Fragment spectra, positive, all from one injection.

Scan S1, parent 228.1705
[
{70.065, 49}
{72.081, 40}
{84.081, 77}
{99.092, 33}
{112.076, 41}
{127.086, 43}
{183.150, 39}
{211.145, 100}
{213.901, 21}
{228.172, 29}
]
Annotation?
The ion is C11H22N3O2+. (p = 0.97). Observed at 0.1 min. Energy setting: 50.
Fragment ions: 70.065 C4H8N+ (loss of C7H14N2O2); 72.081 C4H10N+ (loss of C7H12N2O2); 84.081 C5H10N+ (loss of C6H12N2O2); 99.092 C5H11N2+ (loss of C6H11NO2); 112.076 C6H10NO+ (loss of C5H12N2O); 127.086 C6H11N2O+ (loss of C5H11NO); 183.150 C10H19N2O+ (loss of CH3NO); 211.145 C11H19N2O2+ (loss of NH3); 228.172 precursor

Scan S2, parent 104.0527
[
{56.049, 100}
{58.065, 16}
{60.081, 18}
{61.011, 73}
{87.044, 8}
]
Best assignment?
C4H10NS+; most likely C4H9NS as [M+H]+. No structure assigned. (p = 0.99). Observed at 0.1 min. Energy setting: 50.
Fragment ions: 56.049 C3H6N+ (loss of CH4S); 58.065 C3H8N+ (loss of CH2S); 60.081 C3H10N+ (loss of CS); 61.011 C2H5S+ (loss of C2H5N)
Chance of each structure for C4H9NS [M+H]+: CSCCC=N (in silico) (15%); 1-(methylsulfanylmethyl)aziridine, CSCN1CC1 (8%); N-(methylsulfanylmethyl)ethenamine, C=CNCSC (7%); other (70%)

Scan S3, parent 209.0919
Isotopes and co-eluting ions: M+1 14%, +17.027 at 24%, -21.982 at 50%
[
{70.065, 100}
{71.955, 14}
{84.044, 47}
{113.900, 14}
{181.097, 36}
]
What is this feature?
The ion is C10H13N2O3+. Likely class: Carboxylic acids and derivatives. (p = 0.99). Observed at 0.1 min. Energy setting: 50.
Fragment ions: 70.065 C4H8N+ (loss of C6H5NO3); 84.044 C4H6NO+ (loss of C6H7NO2); 181.097 C9H13N2O2+ (loss of CO)
Chance of each structure for C10H14N2O4 [M+H-H2O]+: PyroGlu-Pro, O=C1CCC(C(=O)N2CCCC2C(=O)O)N1 (26%); other (74%)

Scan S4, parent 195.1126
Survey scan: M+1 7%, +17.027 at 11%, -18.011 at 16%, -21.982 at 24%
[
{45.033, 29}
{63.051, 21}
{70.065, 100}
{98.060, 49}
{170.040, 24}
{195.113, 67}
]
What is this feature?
C10H15N2O2+; most likely C10H14N2O2 as [M+H]+. No structure assigned. (p = 0.90). Observed at 0.1 min. Energy setting: 50.
Fragment ions: 45.033 C2H5O+ (loss of C8H10N2O); 70.065 C4H8N+ (loss of C6H7NO2); 98.060 C5H8NO+ (loss of C5H7NO); 195.113 precursor
Chance of each structure for C10H14N2O2 [M+H]+: O=C1C2CCCN2C(=O)C2CCCN12 (24%); other (76%)

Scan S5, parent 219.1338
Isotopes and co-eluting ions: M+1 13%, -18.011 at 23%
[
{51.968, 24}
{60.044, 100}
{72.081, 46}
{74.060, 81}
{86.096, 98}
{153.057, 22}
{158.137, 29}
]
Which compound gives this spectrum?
C9H19N2O4+; most likely C9H18N2O4 as [M+H]+. No structure assigned. (p = 0.97). Observed at 0.1 min. Energy setting: 50.
Fragment ions: 60.044 C2H6NO+ (loss of C7H13NO3); 72.081 C4H10N+ (loss of C5H9NO4); 74.060 C3H8NO+ (loss of C6H11NO3); 86.096 C5H12N+ (loss of C4H7NO4)

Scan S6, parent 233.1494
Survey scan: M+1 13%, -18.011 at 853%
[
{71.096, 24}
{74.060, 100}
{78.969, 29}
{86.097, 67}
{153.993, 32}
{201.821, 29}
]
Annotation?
The ion is C10H21N2O4+. Likely class: Carboxylic acids and derivatives. (p = 0.92). Observed at 0.2 min. Energy setting: 50.
Fragment ions: 74.060 C3H8NO+ (loss of C7H13NO3); 86.097 C5H12N+ (loss of C5H9NO4)

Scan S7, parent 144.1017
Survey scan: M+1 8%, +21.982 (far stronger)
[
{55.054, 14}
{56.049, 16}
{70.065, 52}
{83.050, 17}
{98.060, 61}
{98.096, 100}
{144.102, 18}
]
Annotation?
The ion is C7H14NO2+. (p = 1.00). Observed at 0.2 min. Energy setting: 50.
Fragment ions: 55.054 C4H7+ (loss of C3H7NO2); 56.049 C3H6N+ (loss of C4H8O2); 70.065 C4H8N+ (loss of C3H6O2); 83.050 C5H7O+ (loss of C2H7NO); 98.060 C5H8NO+ (loss of C2H6O); 98.096 C6H12N+ (loss of CH2O2); 144.102 precursor

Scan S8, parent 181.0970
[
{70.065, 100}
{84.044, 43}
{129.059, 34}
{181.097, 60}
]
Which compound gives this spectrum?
The ion is C9H13N2O2+. (p = 0.99). Observed at 0.2 min. Energy setting: 50.
Fragment ions: 70.065 C4H8N+ (loss of C5H5NO2); 84.044 C4H6NO+ (loss of C5H7NO); 181.097 precursor

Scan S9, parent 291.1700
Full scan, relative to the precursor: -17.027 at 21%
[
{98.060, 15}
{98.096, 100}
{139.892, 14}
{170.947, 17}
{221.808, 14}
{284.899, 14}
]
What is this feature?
C16H23N2O3+; most likely C16H22N2O3 as [M+H]+. No structure assigned. (p = 0.95). Observed at 0.2 min. Energy setting: 50.
Fragment ions: 98.060 C5H8NO+ (loss of C11H15NO2); 98.096 C6H12N+ (loss of C10H11NO3)
Chance of each structure for C16H22N2O3 [M+H]+: ethyl piperidinoacetylaminobenzoate, CCOC(=O)c1ccc(NC(=O)CN2CCCCC2)cc1 (49%); other (51%)

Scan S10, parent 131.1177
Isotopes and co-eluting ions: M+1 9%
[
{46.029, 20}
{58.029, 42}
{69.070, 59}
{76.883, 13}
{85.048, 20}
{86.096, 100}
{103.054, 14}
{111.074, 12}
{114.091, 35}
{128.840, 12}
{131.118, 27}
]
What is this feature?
C6H15N2O+; most likely C6H14N2O as [M+H]+. No structure assigned. Likely class: Carboxylic acids and derivatives. (p = 0.95). Observed at 0.2 min. Energy setting: 50.
Fragment ions: 46.029 CH4NO+ (loss of C5H11N); 58.029 C2H4NO+ (loss of C4H11N); 69.070 C5H9+ (loss of CH6N2O); 86.096 C5H12N+ (loss of CH3NO); 114.091 C6H12NO+ (loss of NH3); 131.118 precursor
Chance of each structure for C6H14N2O [M+H]+: N-(5-aminopentyl)formamide, NCCCCCNC=O (45%); other (55%)

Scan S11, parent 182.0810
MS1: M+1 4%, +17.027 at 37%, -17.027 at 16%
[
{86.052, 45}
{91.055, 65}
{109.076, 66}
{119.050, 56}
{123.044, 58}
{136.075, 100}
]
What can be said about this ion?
C9H11NO3, seen as [M+H]+; assigned to Tyrosine, NC(Cc1ccc(O)cc1)C(=O)O. Likely class: Carboxylic acids and derivatives. (p = 0.91). Observed at 0.2 min. Energy setting: 50.
Fragment ions: 91.055 C7H7+ benzyl/tropylium; 119.050 C8H7O+ (loss of CH5NO2); 123.044 C7H7O2+ (loss of C2H5NO); 136.075 C8H10NO+ tyrosine immonium
Chance of each structure for C9H11NO3 [M+H]+: Tyrosine, NC(Cc1ccc(O)cc1)C(=O)O (91%); other (9%)

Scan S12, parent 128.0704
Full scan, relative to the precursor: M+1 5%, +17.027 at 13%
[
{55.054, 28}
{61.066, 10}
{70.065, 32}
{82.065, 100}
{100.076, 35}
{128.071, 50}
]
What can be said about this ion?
C6H10NO2+; most likely C6H9NO2 as [M+H]+. No structure assigned. (p = 0.80). Observed at 0.2 min. Energy setting: 50.
Fragment ions: 55.054 C4H7+ (loss of C2H3NO2); 61.066 C3H9O+ (loss of C3HNO); 70.065 C4H8N+ (loss of C2H2O2); 82.065 C5H8N+ (loss of CH2O2); 100.076 C5H10NO+ (loss of CO); 128.071 precursor

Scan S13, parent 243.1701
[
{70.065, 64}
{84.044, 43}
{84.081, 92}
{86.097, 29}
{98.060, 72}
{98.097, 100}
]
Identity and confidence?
The ion is C12H23N2O3+. (p = 0.96). Observed at 0.3 min. Energy setting: 50.
Fragment ions: 70.065 C4H8N+ (loss of C8H15NO3); 84.044 C4H6NO+ (loss of C8H17NO2); 84.081 C5H10N+ (loss of C7H13NO3); 86.097 C5H12N+ (loss of C7H11NO3); 98.060 C5H8NO+ (loss of C7H15NO2); 98.097 C6H12N+ (loss of C6H11NO3)

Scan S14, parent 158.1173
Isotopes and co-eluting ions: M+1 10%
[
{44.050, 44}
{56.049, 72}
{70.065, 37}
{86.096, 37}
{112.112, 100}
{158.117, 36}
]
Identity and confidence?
C8H16NO2+; most likely C8H15NO2 as [M+H]+. No structure assigned. Likely class: Carboxylic acids and derivatives. (p = 0.85). Observed at 0.3 min. Energy setting: 50.
Fragment ions: 44.050 C2H6N+ (loss of C6H10O2); 56.049 C3H6N+ (loss of C5H10O2); 70.065 C4H8N+ (loss of C4H8O2); 86.096 C5H12N+ (loss of C3H4O2); 112.112 C7H14N+ (loss of CH2O2); 158.117 precursor
Chance of each structure for C8H15NO2 [M+H]+: 2-(ethenylamino)-4-methylpentanoic acid, C=CNC(CC(C)C)C(=O)O (15%); 2-methyl-4-(2-methylpropyl)-1,3-oxazolidin-5-one, CC(C)CC1NC(C)OC1=O (9%); 2-(pentylideneamino)propanoic acid, CCCCC=NC(C)C(=O)O (6%); C=CNC(C(=O)O)C(C)CC (in silico) (5%); other (65%)

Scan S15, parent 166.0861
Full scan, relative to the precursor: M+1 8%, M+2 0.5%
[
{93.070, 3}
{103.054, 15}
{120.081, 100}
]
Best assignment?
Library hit: Phenylalanine; C9H11NO2; [M+H]+; NC(Cc1ccccc1)C(=O)O. Observed at 0.3 min. Energy setting: 50.
Fragment ions: 93.070 C7H9+ (loss of C2H3NO2); 103.054 C8H7+ (loss of CH5NO2); 120.081 C8H10N+ (loss of CH2O2)

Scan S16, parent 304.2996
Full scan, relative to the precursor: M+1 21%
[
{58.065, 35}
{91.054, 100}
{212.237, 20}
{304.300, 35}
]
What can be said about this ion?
The ion is C21H38N+. Likely class: Benzene and substituted derivatives. (p = 1.00). Observed at 0.4 min. Energy setting: 50.
Fragment ions: 58.065 C3H8N+; 91.054 C7H7+; 212.237 C14H30N+ (loss of C7H8); 304.300 precursor

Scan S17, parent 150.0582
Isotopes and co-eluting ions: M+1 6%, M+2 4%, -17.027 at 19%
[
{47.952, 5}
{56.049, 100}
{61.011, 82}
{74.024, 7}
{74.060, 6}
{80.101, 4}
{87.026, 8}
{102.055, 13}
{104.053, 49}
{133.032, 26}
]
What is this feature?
Putatively Methionine (C5H11NO2S, [M+H]+): CSCCC(N)C(=O)O Stereochemistry is not determined. Observed at 0.4 min. Energy setting: 50.
Fragment ions: 56.049 C3H6N+ (loss of C2H6O2S); 61.011 C2H5S+ (loss of C3H7NO2); 74.024 C2H4NO2+ (loss of C3H8S); 74.060 C3H8NO+ (loss of C2H4OS); 87.026 C4H7S+ (loss of CH5NO2); 102.055 C4H8NO2+ (loss of CH4S); 104.053 C4H10NS+ (loss of CH2O2); 133.032 C5H9O2S+ (loss of NH3)

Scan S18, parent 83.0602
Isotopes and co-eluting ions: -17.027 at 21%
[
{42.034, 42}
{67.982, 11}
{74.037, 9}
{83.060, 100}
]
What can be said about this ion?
The ion is C4H7N2+. (p = 1.00). Observed at 0.4 min. Energy setting: 50.
Fragment ions: 42.034 C2H4N+ (loss of C2H3N); 83.060 precursor

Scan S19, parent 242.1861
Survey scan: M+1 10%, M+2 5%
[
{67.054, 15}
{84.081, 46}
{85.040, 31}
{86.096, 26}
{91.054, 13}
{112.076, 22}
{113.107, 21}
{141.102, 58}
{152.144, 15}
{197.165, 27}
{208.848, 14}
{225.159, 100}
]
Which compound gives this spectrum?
C12H24N3O2+; most likely C12H23N3O2 as [M+H]+. No structure assigned. (p = 0.74). Observed at 0.4 min. Energy setting: 50.
Fragment ions: 67.054 C5H7+ (loss of C7H17N3O2); 84.081 C5H10N+ (loss of C7H14N2O2); 85.040 C3H5N2O+ (loss of C9H19NO); 86.096 C5H12N+ (loss of C7H12N2O2); 91.054 C7H7+ (loss of C5H17N3O2); 112.076 C6H10NO+ (loss of C6H14N2O); 113.107 C6H13N2+ (loss of C6H11NO2); 141.102 C7H13N2O+ (loss of C5H11NO); 152.144 C10H18N+ (loss of C2H6N2O2); 197.165 C11H21N2O+ (loss of CH3NO); 225.159 C12H21N2O2+ (loss of NH3)
Chance of each structure for C12H23N3O2 [M+H]+: 3-(4-aminobutyl)-6-(2-methylpropyl)piperazine-2,5-dione, CC(C)CC1NC(=O)C(CCCCN)NC1=O (34%); 3-(4-aminobutyl)-6-[(2S)-butan-2-yl]piperazine-2,5-dione, CCC(C)C1NC(=O)C(CCCCN)NC1=O (in silico) (12%); other (54%)

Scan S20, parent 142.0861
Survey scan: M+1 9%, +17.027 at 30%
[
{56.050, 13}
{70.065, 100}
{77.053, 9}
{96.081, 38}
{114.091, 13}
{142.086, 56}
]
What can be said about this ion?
The ion is C7H12NO2+. (p = 1.00). Observed at 0.4 min. Energy setting: 50.
Fragment ions: 56.050 C3H6N+ (loss of C4H6O2); 70.065 C4H8N+ (loss of C3H4O2); 96.081 C6H10N+ (loss of CH2O2); 114.091 C6H12NO+ (loss of CO); 142.086 precursor
Chance of each structure for C7H11NO2 [M+H]+: CC1OC(=O)C2CCCN12 (14%); other (86%)

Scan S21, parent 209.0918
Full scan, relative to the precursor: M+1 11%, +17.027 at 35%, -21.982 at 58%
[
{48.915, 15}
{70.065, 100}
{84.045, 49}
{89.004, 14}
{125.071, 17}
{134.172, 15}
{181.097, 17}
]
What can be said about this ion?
The ion is C10H13N2O3+. Likely class: Carboxylic acids and derivatives. (p = 1.00). Observed at 0.4 min. Energy setting: 50.
Fragment ions: 70.065 C4H8N+ (loss of C6H5NO3); 84.045 C4H6NO+ (loss of C6H7NO2); 125.071 C6H9N2O+ (loss of C4H4O2); 181.097 C9H13N2O2+ (loss of CO)
Chance of each structure: 1,7-diazatricyclo[7.3.0.03,7]dodecane-2,6,8-trione, O=C1C2CCC(=O)N2C(=O)C2CCCN12 as [M+H]+ (21%); Cyclo(Pro-Glu), O=C(O)CCC1NC(=O)C2CCCN2C1=O as [M+H-H2O]+ (10%); PyroGlu-Pro, O=C1CCC(C(=O)N2CCCC2C(=O)O)N1 as [M+H-H2O]+ (6%); other (63%)

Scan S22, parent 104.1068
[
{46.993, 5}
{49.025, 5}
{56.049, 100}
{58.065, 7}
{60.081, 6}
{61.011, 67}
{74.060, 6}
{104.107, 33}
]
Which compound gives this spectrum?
The ion is C5H14NO+. Likely class: Organonitrogen compounds. (p = 0.98). Observed at 0.5 min. Energy setting: 50.
Fragment ions: 56.049 C3H6N+ (loss of C2H8O); 58.065 C3H8N+ (loss of C2H6O); 60.081 C3H10N+ (loss of C2H4O); 74.060 C3H8NO+ (loss of C2H6); 104.107 precursor

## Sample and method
Organism or sample type: Escherichia coli
Mass spectrometer: Thermo Orbitrap Exploris 240
Time: 2 h
Strain: clinical isolate
Material: culture supernatant
Dose: 4x MIC
Study: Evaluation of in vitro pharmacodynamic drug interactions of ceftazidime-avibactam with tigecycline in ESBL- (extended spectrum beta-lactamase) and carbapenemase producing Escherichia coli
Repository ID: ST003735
